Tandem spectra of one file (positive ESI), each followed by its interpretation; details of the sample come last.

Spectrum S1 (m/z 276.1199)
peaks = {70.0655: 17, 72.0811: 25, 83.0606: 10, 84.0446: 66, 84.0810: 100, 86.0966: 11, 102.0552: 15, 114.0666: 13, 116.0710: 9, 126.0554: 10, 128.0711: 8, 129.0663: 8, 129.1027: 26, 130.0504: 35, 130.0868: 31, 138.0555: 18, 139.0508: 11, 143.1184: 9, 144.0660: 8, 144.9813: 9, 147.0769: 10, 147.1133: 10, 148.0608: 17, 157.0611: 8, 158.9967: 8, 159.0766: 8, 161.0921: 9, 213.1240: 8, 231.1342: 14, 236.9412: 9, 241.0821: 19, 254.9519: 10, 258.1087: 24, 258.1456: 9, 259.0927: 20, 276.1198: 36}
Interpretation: Ion C10H18N3O6+, likely [M+H]+ of C10H17N3O6; structure open. RT = 20 s.
Peak formulas, by exact mass: 70.0655 C4H8N+; 72.0811 C4H10N+; 83.0606 C4H7N2+; 84.0446 C4H6NO+; 84.0810 C5H10N+; 86.0966 C5H12N+; 102.0552 C4H8NO2+; 114.0666 C4H8N3O+; 116.0710 C5H10NO2+; 126.0554 C6H8NO2+; 128.0711 C6H10NO2+; 129.0663 C5H9N2O2+; 129.1027 C6H13N2O+; 130.0504 C5H8NO3+; 130.0868 C6H12NO2+; 138.0555 C7H8NO2+; 139.0508 C6H7N2O2+; 143.1184 C7H15N2O+; 144.0660 C6H10NO3+; 147.0769 C5H11N2O3+; 147.1133 C6H15N2O2+; 148.0608 C5H10NO4+; 157.0611 C6H9N2O3+; 159.0766 C6H11N2O3+; 161.0921 C6H13N2O3+; 241.0821 C10H13N2O5+; 258.1087 C10H16N3O5+; 259.0927 C10H15N2O6+; 276.1198 C10H18N3O6+ (precursor)
Structure candidates for C10H17N3O6 [M+H]+, most likely first: Gln-Glu, NC(=O)CCC(N)C(=O)NC(CCC(=O)O)C(=O)O, p=0.10; none of these, p=0.90

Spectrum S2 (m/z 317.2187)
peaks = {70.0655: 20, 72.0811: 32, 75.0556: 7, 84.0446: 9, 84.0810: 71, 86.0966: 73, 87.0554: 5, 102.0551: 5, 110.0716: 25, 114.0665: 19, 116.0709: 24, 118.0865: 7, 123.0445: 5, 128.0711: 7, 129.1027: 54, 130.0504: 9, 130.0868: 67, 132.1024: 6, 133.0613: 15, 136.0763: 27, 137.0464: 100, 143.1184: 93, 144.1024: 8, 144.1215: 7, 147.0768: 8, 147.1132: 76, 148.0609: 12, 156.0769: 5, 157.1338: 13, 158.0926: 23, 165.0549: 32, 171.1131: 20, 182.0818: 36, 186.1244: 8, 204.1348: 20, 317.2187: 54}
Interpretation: Ion C14H29N4O4+, likely [M+H]+ of C14H28N4O4; structure open. RT = 21 s.
Peak formulas, by exact mass: 70.0655 C4H8N+; 72.0811 C4H10N+; 75.0556 C2H7N2O+; 84.0446 C4H6NO+; 84.0810 C5H10N+; 86.0966 C5H12N+; 87.0554 C3H7N2O+; 102.0551 C4H8NO2+; 110.0716 C5H8N3+; 114.0665 C4H8N3O+; 116.0709 C5H10NO2+; 118.0865 C5H12NO2+; 123.0445 C7H7O2+; 128.0711 C6H10NO2+; 129.1027 C6H13N2O+; 130.0504 C5H8NO3+; 130.0868 C6H12NO2+; 132.1024 C6H14NO2+; 133.0613 C4H9N2O3+; 136.0763 C8H10NO+; 137.0464 C5H5N4O+; 143.1184 C7H15N2O+; 144.1024 C7H14NO2+; 147.0768 C5H11N2O3+; 147.1132 C6H15N2O2+; 148.0609 C5H10NO4+; 156.0769 C6H10N3O2+; 157.1338 C8H17N2O+; 158.0926 C6H12N3O2+; 165.0549 C9H9O3+; 171.1131 C8H15N2O2+; 186.1244 C8H16N3O2+; 204.1348 C8H18N3O3+; 317.2187 C14H29N4O4+ (precursor)
Structure candidates for C14H28N4O4 [M+H]+, most likely first: glycylisoleucyllysine, CCC(C)C(NC(=O)CN)C(=O)NC(CCCCN)C(=O)O, p=0.06; leucylglycyllysine, CC(C)CC(N)C(=O)NCC(=O)NC(CCCCN)C(=O)O, p=0.03; isoleucylglycyllysine, CCC(C)C(N)C(=O)NCC(=O)NC(CCCCN)C(=O)O, p=0.03; none of these, p=0.88

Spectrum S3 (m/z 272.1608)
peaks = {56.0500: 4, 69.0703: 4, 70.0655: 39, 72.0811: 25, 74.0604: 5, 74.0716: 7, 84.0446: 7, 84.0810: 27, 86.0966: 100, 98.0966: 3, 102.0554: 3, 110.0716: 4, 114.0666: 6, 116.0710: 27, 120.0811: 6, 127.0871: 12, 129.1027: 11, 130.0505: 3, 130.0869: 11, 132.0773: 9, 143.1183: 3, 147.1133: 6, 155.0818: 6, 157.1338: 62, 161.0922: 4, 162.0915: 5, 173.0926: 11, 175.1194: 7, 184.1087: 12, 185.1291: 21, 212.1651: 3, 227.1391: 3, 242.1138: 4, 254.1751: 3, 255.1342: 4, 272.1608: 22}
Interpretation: Ion C12H22N3O4+, likely [M+H]+ of C12H21N3O4; structure open. RT = 32 s.
Peak formulas, by exact mass: 69.0703 C5H9+; 70.0655 C4H8N+; 72.0811 C4H10N+; 74.0604 C3H8NO+; 84.0446 C4H6NO+; 84.0810 C5H10N+; 86.0966 C5H12N+; 114.0666 C4H8N3O+; 116.0710 C5H10NO2+; 120.0811 C8H10N+; 127.0871 C6H11N2O+; 129.1027 C6H13N2O+; 130.0869 C6H12NO2+; 132.0773 C4H10N3O2+; 147.1133 C6H15N2O2+; 155.0818 C7H11N2O2+; 157.1338 C8H17N2O+; 162.0915 C10H12NO+; 173.0926 C7H13N2O3+; 184.1087 C8H14N3O2+; 185.1291 C9H17N2O2+; 272.1608 C12H22N3O4+ (precursor)
Structure candidates for C12H21N3O4 [M+H]+, most likely first: Gly-Pro-Val, CC(C)C(NC(=O)C1CCCN1C(=O)CN)C(=O)O, p=0.14; none of these, p=0.86

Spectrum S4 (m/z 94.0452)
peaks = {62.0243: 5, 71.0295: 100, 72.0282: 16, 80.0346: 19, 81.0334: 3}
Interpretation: Unknown. RT = 42 s

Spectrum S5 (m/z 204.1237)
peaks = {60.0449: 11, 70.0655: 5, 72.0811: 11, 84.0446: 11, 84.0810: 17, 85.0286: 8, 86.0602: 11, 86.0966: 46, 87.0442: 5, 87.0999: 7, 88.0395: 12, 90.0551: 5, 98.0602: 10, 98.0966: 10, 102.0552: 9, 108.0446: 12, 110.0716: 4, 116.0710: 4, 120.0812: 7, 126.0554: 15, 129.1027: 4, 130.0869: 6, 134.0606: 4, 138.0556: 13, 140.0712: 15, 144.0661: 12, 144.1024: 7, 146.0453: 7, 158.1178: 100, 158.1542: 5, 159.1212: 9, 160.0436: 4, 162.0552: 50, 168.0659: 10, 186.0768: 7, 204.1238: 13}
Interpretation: Composition C9H18NO4+; not identified further. RT = 30 s.
Peak formulas, by exact mass: 60.0449 C2H6NO+; 70.0655 C4H8N+; 72.0811 C4H10N+; 84.0446 C4H6NO+; 84.0810 C5H10N+; 85.0286 C4H5O2+; 86.0602 C4H8NO+; 86.0966 C5H12N+; 87.0442 C4H7O2+; 88.0395 C3H6NO2+; 90.0551 C3H8NO2+; 98.0602 C5H8NO+; 98.0966 C6H12N+; 102.0552 C4H8NO2+; 108.0446 C6H6NO+; 116.0710 C5H10NO2+; 120.0812 C8H10N+; 126.0554 C6H8NO2+; 130.0869 C6H12NO2+; 134.0606 C8H8NO+; 138.0556 C7H8NO2+; 140.0712 C7H10NO2+; 144.0661 C6H10NO3+; 144.1024 C7H14NO2+; 146.0453 C5H8NO4+; 158.1178 C8H16NO2+; 204.1238 C9H18NO4+ (precursor)

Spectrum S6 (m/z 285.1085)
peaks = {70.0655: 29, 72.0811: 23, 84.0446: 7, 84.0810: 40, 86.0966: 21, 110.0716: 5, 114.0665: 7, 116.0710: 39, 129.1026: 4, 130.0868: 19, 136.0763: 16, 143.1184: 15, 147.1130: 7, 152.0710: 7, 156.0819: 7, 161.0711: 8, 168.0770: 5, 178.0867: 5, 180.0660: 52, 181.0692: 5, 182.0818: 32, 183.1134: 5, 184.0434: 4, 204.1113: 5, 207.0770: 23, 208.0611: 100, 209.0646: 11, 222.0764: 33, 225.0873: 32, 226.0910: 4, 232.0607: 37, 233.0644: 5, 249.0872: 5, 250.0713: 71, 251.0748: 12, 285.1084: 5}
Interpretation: Composition C12H17N2O6+; not identified further. RT = 40 s.
Peak formulas, by exact mass: 70.0655 C4H8N+; 72.0811 C4H10N+; 84.0446 C4H6NO+; 84.0810 C5H10N+; 86.0966 C5H12N+; 116.0710 C5H10NO2+; 129.1026 C6H13N2O+; 130.0868 C6H12NO2+; 136.0763 C8H10NO+; 152.0710 C8H10NO2+; 156.0819 C11H10N+; 161.0711 C9H9N2O+; 178.0867 C10H12NO2+; 180.0660 C9H10NO3+; 182.0818 C9H12NO3+; 183.1134 C9H15N2O2+; 207.0770 C10H11N2O3+; 208.0611 C10H10NO4+; 222.0764 C11H12NO4+; 225.0873 C10H13N2O4+; 232.0607 C12H10NO4+; 249.0872 C12H13N2O4+; 250.0713 C12H12NO5+; 285.1084 C12H17N2O6+ (precursor)

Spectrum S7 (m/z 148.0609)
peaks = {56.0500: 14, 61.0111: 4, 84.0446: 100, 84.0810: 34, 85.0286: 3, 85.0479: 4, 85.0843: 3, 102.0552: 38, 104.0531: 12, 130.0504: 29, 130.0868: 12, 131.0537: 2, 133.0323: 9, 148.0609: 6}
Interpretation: Composition C5H10NO4+; not identified further. Class: Carboxylic acids and derivatives. RT = 24 s.
Peak formulas, by exact mass: 56.0500 C3H6N+; 84.0446 C4H6NO+; 102.0552 C4H8NO2+; 130.0504 C5H8NO3+; 148.0609 C5H10NO4+ (precursor)

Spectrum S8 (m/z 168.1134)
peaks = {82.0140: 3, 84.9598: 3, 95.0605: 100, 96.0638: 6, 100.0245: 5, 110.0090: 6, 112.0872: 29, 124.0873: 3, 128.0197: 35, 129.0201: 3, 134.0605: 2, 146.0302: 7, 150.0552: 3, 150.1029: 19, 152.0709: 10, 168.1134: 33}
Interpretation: Ion C8H14N3O+, likely [M+H]+ of C8H13N3O; structure open. RT = 21 s.
Peak formulas, by exact mass: 95.0605 C5H7N2+; 112.0872 C5H10N3+; 150.1029 C8H12N3+; 168.1134 C8H14N3O+ (precursor)
Structure candidates for C8H13N3O [M+H]+, most likely first: N-[2-(1H-imidazol-5-yl)ethyl]propanamide, CCC(=O)NCCc1cnc[nH]1 (in silico), p=0.11; none of these, p=0.89

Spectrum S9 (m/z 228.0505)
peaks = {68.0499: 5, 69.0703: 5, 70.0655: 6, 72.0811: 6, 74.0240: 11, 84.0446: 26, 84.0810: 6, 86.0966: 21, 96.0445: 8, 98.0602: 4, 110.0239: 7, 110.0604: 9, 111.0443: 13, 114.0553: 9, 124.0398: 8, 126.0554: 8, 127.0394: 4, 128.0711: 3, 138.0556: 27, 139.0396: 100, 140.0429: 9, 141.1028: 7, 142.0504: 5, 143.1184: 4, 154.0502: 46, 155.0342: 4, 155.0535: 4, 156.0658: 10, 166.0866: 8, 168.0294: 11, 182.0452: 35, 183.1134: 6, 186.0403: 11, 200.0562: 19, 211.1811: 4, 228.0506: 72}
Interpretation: Ion C9H10NO6+, likely [M+H]+ of C9H9NO6; structure open. RT = 35 s.
Peak formulas, by exact mass: 68.0499 C4H6N+; 74.0240 C2H4NO2+; 84.0446 C4H6NO+; 96.0445 C5H6NO+; 98.0602 C5H8NO+; 110.0239 C5H4NO2+; 110.0604 C6H8NO+; 111.0443 C6H7O2+; 114.0553 C5H8NO2+; 124.0398 C6H6NO2+; 126.0554 C6H8NO2+; 127.0394 C6H7O3+; 138.0556 C7H8NO2+; 139.0396 C7H7O3+; 142.0504 C6H8NO3+; 154.0502 C7H8NO3+; 156.0658 C7H10NO3+; 168.0294 C7H6NO4+; 182.0452 C8H8NO4+; 186.0403 C7H8NO5+; 200.0562 C8H10NO5+; 228.0506 C9H10NO6+ (precursor)

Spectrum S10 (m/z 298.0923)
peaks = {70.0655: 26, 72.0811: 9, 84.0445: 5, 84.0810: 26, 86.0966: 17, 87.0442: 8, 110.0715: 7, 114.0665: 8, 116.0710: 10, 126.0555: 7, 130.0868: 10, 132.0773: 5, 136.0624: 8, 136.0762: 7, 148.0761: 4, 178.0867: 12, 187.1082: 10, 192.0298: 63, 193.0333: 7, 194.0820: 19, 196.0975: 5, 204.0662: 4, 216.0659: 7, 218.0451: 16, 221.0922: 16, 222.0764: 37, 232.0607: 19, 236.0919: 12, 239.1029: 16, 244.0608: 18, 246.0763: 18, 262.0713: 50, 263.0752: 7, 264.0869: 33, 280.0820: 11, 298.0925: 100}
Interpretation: Best ion formula, uncertain: C13H16NO7+. RT = 43 s.
Peak formulas, by exact mass: 70.0655 C4H8N+; 72.0811 C4H10N+; 84.0445 C4H6NO+; 84.0810 C5H10N+; 86.0966 C5H12N+; 87.0442 C4H7O2+; 116.0710 C5H10NO2+; 126.0555 C6H8NO2+; 130.0868 C6H12NO2+; 136.0762 C8H10NO+; 148.0761 C9H10NO+; 178.0867 C10H12NO2+; 192.0298 C9H6NO4+; 194.0820 C10H12NO3+; 196.0975 C10H14NO3+; 204.0662 C11H10NO3+; 216.0659 C12H10NO3+; 218.0451 C11H8NO4+; 222.0764 C11H12NO4+; 232.0607 C12H10NO4+; 236.0919 C12H14NO4+; 244.0608 C13H10NO4+; 262.0713 C13H12NO5+; 280.0820 C13H14NO6+; 298.0925 C13H16NO7+ (precursor)

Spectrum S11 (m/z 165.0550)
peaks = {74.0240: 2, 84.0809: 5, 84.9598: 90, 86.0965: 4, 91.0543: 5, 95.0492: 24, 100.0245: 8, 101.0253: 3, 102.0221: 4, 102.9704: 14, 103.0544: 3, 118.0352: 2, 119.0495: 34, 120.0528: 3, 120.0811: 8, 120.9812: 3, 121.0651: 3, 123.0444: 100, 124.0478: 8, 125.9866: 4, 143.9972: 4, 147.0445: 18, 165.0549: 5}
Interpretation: Composition C9H9O3+; not identified further. RT = 22 s.
Peak formulas, by exact mass: 91.0543 C7H7+; 95.0492 C6H7O+; 119.0495 C8H7O+; 123.0444 C7H7O2+; 147.0445 C9H7O2+; 165.0549 C9H9O3+ (precursor)

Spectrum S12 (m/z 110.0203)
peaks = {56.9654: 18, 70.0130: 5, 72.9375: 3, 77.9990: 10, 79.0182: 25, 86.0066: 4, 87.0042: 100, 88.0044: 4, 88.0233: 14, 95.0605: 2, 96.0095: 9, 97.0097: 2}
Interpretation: No annotation. RT = 24 s

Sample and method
Source: Mus musculus
MS platform: Q-Exactive
Preparation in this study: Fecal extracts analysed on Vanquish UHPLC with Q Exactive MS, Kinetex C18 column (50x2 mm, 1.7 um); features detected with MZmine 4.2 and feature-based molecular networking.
Genotype: Apoe knockout
Material: feces
Project: ApoEKO IHC mousegut
